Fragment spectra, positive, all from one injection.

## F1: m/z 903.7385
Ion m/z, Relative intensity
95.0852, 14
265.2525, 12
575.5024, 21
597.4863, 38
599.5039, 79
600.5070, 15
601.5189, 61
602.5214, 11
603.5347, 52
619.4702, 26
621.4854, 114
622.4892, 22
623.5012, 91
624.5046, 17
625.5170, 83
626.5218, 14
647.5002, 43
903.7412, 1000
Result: Likely formula C57H100O6 ([M+Na]+, ion C57H100NaO6+). Class: Glycerolipids. Confidence 0.94. tR 1651 s.
Assigned peaks: 95.0852 C7H11+; 265.2525 C18H33O+; 599.5039 C39H67O4+; 601.5189 C39H69O4+; 603.5347 C39H71O4+; 619.4702 C39H64NaO4+; 647.5002 C41H68NaO4+; 903.7412 C57H100NaO6+ precursor

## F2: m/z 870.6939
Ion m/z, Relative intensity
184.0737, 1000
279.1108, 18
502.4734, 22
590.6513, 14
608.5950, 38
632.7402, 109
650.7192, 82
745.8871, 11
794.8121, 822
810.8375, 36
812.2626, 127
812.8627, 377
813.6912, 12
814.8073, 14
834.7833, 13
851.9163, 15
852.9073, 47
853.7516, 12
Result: Lipid: PC 42:2 (C50H96NO8P, [M+H]+). tR 1466 s.
Assigned peaks: 184.0737 C5H15NO4P+; 650.7192 C44H92NO+

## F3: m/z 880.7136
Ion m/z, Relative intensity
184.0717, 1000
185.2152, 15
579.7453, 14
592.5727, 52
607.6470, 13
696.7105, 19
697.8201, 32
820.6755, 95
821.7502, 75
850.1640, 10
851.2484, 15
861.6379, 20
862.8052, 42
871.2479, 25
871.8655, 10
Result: ether phosphatidylcholine; PC O-44:4; C52H98NO7P; [M+H]+. tR 1460 s.

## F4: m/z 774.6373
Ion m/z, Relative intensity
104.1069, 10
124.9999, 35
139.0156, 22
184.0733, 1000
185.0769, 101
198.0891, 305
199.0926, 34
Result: [M+H]+ of PC O-36:1, C44H88NO7P (rule-based lipid annotation). Only the total of carbons and double bonds is known. tR 1380 s.
Assigned peaks: 184.0733 C5H15NO4P+; 198.0891 C6H17NO4P+

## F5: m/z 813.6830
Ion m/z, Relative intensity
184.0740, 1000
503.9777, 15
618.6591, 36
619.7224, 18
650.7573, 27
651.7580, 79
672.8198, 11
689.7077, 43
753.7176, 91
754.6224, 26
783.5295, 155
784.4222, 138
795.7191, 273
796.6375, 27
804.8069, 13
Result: Fragments are those of a sphingomyelin. Mass fits SM 42:2;O2, C47H93N2O6P, as [M+H]+. tR 1433 s.
Assigned peaks: 184.0740 C5H15NO4P+

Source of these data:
Mass spectrometer: LTQ Velos ETD
Sample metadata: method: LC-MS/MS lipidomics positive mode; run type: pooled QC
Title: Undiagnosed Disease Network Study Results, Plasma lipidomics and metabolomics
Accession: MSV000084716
